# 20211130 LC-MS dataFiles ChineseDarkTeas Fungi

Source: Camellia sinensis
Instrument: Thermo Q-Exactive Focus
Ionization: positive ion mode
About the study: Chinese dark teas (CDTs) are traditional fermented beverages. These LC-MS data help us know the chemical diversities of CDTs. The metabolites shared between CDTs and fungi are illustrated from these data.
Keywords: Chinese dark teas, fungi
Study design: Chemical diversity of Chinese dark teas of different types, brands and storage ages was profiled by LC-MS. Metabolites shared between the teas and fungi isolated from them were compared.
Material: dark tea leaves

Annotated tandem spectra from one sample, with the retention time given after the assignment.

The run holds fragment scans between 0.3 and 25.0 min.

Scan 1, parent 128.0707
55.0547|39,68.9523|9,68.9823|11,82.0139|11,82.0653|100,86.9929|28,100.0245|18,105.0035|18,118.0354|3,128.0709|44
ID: Ion formula C6H10NO2+; adduct and structure open. Possibly formed in the source. Eluted at 1.3 min.
Assigned peaks: 55.0547 C4H7+ (loss of C2H3NO2) | 82.0653 C5H8N+ (loss of CH2O2) | 128.0709 C6H10NO2+ (precursor)

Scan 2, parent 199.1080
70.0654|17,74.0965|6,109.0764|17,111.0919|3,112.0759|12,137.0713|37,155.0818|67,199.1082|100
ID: Ion formula C9H15N2O3+; adduct and structure open. Eluted at 4.3 min.
Candidates for C9H14N2O3 [M+H]+, with the chance of each: CC(O)C(Cc1cncn1C)C(=O)O (in silico) 0.13 | something else 0.87
Assigned peaks: 70.0654 C4H8N+ (loss of C5H7NO3) | 74.0965 C4H12N+ (loss of C5H3NO3) | 109.0764 C6H9N2+ (loss of C3H6O3) | 112.0759 C6H10NO+ (loss of C3H5NO2) | 137.0713 C7H9N2O+ (loss of C2H6O2) | 155.0818 C7H11N2O2+ (loss of C2H4O) | 199.1082 C9H15N2O3+ (precursor)

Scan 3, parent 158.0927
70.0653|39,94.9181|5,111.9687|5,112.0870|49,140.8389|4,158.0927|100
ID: Likely formula C6H11N3O2 ([M+H]+, ion C6H12N3O2+). Class: Carboxylic acids and derivatives. Eluted at 2.6 min.
Candidates for C6H11N3O2 [M+H]+, with the chance of each: 4,6-dimethyl-1,2,5-triazepane-3,7-dione, CC1NC(C)C(O)=NN=C1O 0.07 | 2-(1,2-dihydrotriazol-3-yl)butanoic acid, CCC(C(=O)O)N1C=CNN1 0.03 | 2-(2-amino-4,5-dihydroimidazol-1-yl)propanoic acid, CC(C(=O)O)N1CCN=C1N 0.03 | something else 0.87
Assigned peaks: 70.0653 C4H8N+ (loss of C2H4N2O2) | 112.0870 C5H10N3+ (loss of CH2O2) | 158.0927 C6H12N3O2+ (precursor)

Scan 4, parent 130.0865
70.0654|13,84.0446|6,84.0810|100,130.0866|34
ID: Likely formula C6H11NO2 ([M+H]+, ion C6H12NO2+). Class: Carboxylic acids and derivatives. Eluted at 1.5 min.
Candidates for C6H11NO2 [M+H]+, with the chance of each: Pipecolic acid, O=C(O)C1CCCCN1 0.33 | something else 0.67
Assigned peaks: 70.0654 C4H8N+ (loss of C2H4O2) | 84.0446 C4H6NO+ (loss of C2H6O) | 84.0810 C5H10N+ (loss of CH2O2) | 130.0866 C6H12NO2+ (precursor)

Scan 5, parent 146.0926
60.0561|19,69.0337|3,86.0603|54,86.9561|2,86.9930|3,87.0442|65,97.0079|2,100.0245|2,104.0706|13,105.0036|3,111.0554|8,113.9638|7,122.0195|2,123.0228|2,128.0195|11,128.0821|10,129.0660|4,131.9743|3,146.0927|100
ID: Neutral formula C5H11N3O2 ([M+H]+); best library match 4-guanidinobutanoic acid, SMILES NC(N)=NCCCC(=O)O. Class: Organic acids and derivatives / Carboxylic acids and derivatives. Eluted at 1.5 min.
Assigned peaks: 69.0337 C4H5O+ (loss of CH7N3O) | 86.0603 C4H8NO+ (loss of CH4N2O) | 87.0442 C4H7O2+ (*CCCC(=O)O) | 104.0706 C4H10NO2+ (loss of CH2N2) | 111.0554 C5H7N2O+ (loss of H2O + NH3) | 128.0821 C5H10N3O+ (loss of H2O) | 129.0660 C5H9N2O2+ (loss of NH3) | 146.0927 C5H12N3O2+ (precursor)

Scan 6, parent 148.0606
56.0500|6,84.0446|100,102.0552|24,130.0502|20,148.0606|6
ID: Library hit: glutamic acid; C5H9NO4; [M+H]+; C(N)(CCC(=O)O)C(=O)O. Eluted at 1.3 min.
Assigned peaks: 56.0500 C3H6N+ (loss of C2H4O4) | 84.0446 C4H6NO+ (loss of CH2O2 + H2O) | 102.0552 C4H8NO2+ (loss of CH2O2) | 130.0502 C5H8NO3+ (loss of H2O) | 148.0606 C5H10NO4+ (precursor)

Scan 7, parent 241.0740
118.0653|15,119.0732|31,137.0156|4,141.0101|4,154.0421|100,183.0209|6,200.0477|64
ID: Ion formula C11H14ClN2O2+; adduct and structure open. Class: Carboxylic acids and derivatives. Eluted at 6.8 min.
Assigned peaks: 118.0653 C8H8N+ (loss of C3H6ClNO2) | 119.0732 C8H9N+• | 137.0156 C8H6Cl+ (loss of C3H8N2O2) | 154.0421 C8H9ClN+ (loss of C3H5NO2) | 183.0209 C9H8ClO2+ (loss of C2H6N2) | 200.0477 C9H11ClNO2+ (loss of C2H3N)

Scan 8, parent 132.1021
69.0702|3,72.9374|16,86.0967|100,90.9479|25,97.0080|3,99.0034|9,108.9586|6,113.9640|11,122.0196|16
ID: Likely formula C6H13NO2 ([M+H]+, ion C6H14NO2+). Class: Carboxylic acids and derivatives. Eluted at 3.7 min.
Candidates for C6H13NO2 [M+H]+, with the chance of each: Leucine, CC(C)CC(N)C(=O)O 0.29 | Isoleucine, CCC(C)C(N)C(=O)O 0.12 | Norleucine, CCCCC(N)C(=O)O 0.05 | something else 0.54
Assigned peaks: 86.0967 C5H12N+ (loss of CH2O2)

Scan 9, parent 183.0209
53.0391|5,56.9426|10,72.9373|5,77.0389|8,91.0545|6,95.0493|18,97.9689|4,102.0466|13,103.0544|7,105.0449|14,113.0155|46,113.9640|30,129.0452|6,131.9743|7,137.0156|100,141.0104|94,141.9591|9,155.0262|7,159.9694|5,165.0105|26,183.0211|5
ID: Likely formula C9H7ClO2 ([M+H]+, ion C9H8ClO2+). Eluted at 6.7 min.
Candidates for C9H7ClO2 [M+H]+, with the chance of each: 4-(2-chlorophenyl)oxetan-2-one, O=C1CC(c2ccccc2Cl)O1 0.07 | O=C1CC(c2ccc(Cl)cc2)O1 (in silico) 0.06 | something else 0.87
Assigned peaks: 53.0391 C4H5+ (loss of C5H3ClO2) | 77.0389 C6H5+ (loss of C3H3ClO2) | 91.0545 C7H7+ (loss of C2HClO2) | 95.0493 C6H7O+ (loss of C3HClO) | 102.0466 C8H6+• | 103.0544 C8H7+ (loss of CHClO2) | 113.0155 C6H6Cl+ (loss of C3H2O2) | 137.0156 C8H6Cl+ (loss of CH2O2) | 141.0104 C7H6ClO+ (loss of C2H2O) | 155.0262 C8H8ClO+ (loss of CO) | 165.0105 C9H6ClO+ (loss of H2O) | 183.0211 C9H8ClO2+ (precursor)

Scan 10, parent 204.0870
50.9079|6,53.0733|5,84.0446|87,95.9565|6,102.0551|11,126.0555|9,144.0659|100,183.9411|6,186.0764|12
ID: Ion formula C8H14NO5+; adduct and structure open. Eluted at 3.6 min.
Assigned peaks: 84.0446 C4H6NO+ (loss of C4H8O4) | 102.0551 C4H8NO2+ (loss of C4H6O3) | 126.0555 C6H8NO2+ (loss of C2H6O3) | 144.0659 C6H10NO3+ (loss of C2H4O2) | 186.0764 C8H12NO4+ (loss of H2O)

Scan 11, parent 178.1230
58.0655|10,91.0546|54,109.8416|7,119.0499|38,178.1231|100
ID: Likely formula C11H15NO ([M+H]+, ion C11H16NO+). Eluted at 1.6 min.
Assigned peaks: 58.0655 C3H8N+ (loss of C8H8O) | 91.0546 C7H7+ (loss of C4H9NO) | 119.0499 C8H7O+ (loss of C3H9N) | 178.1231 C11H16NO+ (precursor)

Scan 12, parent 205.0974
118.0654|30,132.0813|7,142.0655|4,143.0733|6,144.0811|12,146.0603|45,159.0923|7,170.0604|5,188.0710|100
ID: Neutral formula C11H12N2O2 ([M+H]+); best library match Tryptophan, SMILES NC(Cc1c[nH]c2ccccc12)C(=O)O. (Organoheterocyclic compounds > Indoles and derivatives). Eluted at 5.7 min.
Assigned peaks: 118.0654 C8H8N+ (*c1c[nH]c2ccccc12) | 132.0813 C9H10N+ (*Cc1c[nH]c2ccccc12) | 142.0655 C10H8N+ (loss of CH5NO2) | 144.0811 C10H10N+ (loss of CH3NO2) | 146.0603 C9H8NO+ (loss of C2H5NO) | 159.0923 C10H11N2+ tryptophan immonium | 170.0604 C11H8NO+ (loss of H2O + NH3) | 188.0710 C11H10NO2+ (loss of NH3)

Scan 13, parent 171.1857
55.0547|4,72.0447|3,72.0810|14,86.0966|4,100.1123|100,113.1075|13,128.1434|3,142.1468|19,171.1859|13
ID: Likely formula C10H22N2 ([M+H]+, ion C10H23N2+). Eluted at 0.5 min.
Candidates for C10H22N2 [M+H]+, with the chance of each: N,N,N',N'-tetraethylethene-1,2-diamine, CCN(C=CN(CC)CC)CC 0.17 | something else 0.83
Assigned peaks: 55.0547 C4H7+ (loss of C6H16N2) | 72.0810 C4H10N+ (loss of C6H13N) | 100.1123 C6H14N+ (loss of C4H9N) | 113.1075 C6H13N2+ (loss of C4H10) | 171.1859 C10H23N2+ (precursor)

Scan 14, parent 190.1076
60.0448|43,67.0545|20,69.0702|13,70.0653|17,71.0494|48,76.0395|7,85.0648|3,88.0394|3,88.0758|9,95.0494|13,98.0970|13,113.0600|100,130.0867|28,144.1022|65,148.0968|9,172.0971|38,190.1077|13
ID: Ion formula C8H16NO4+; adduct and structure open. Eluted at 3.6 min.
Assigned peaks: 60.0448 C2H6NO+ (loss of C6H10O3) | 67.0545 C5H7+ (loss of C3H9NO4) | 69.0702 C5H9+ (loss of C3H7NO4) | 70.0653 C4H8N+ (loss of C4H8O4) | 71.0494 C4H7O+ (loss of C4H9NO3) | 76.0395 C2H6NO2+ (loss of C6H10O2) | 88.0758 C4H10NO+ (loss of C4H6O3) | 95.0494 C6H7O+ (loss of C2H9NO3) | 98.0970 C6H12N+ (loss of C2H4O4) | 113.0600 C6H9O2+ (loss of C2H7NO2) | 130.0867 C6H12NO2+ (loss of C2H4O2) | 144.1022 C7H14NO2+ (loss of CH2O2) | 148.0968 C6H14NO3+ (loss of C2H2O) | 172.0971 C8H14NO3+ (loss of H2O) | 190.1077 C8H16NO4+ (precursor)

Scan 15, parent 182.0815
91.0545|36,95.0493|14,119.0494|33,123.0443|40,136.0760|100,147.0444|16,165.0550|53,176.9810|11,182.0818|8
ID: [M+H]+ of Tyrosine (C9H11NO3); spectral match. NC(Cc1ccc(O)cc1)C(=O)O. Eluted at 2.4 min.
Assigned peaks: 91.0545 C7H7+ (loss of C2H5NO3) | 95.0493 C6H7O+ (loss of C3H5NO2) | 119.0494 C8H7O+ (loss of CH5NO2) | 123.0443 C7H7O2+ (loss of C2H5NO) | 136.0760 C8H10NO+ (loss of CH2O2) | 147.0444 C9H7O2+ (loss of H2O + NH3) | 165.0550 C9H9O3+ (loss of NH3) | 182.0818 C9H12NO3+ (precursor)

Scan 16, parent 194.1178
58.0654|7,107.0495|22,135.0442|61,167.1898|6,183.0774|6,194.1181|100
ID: Likely formula C11H15NO2 ([M+H]+, ion C11H16NO2+). Eluted at 3.5 min.
Candidates for C11H15NO2 [M+H]+, with the chance of each: Butyl 4-aminobenzoate, CCCCOC(=O)c1ccc(N)cc1 0.38 | pentyl pyridine-4-carboxylate, CCCCCOC(=O)c1ccncc1 0.14 | something else 0.48
Assigned peaks: 58.0654 C3H8N+ (loss of C8H8O2) | 107.0495 C7H7O+ (loss of C4H9NO) | 135.0442 C8H7O2+ (loss of C3H9N) | 194.1181 C11H16NO2+ (precursor)
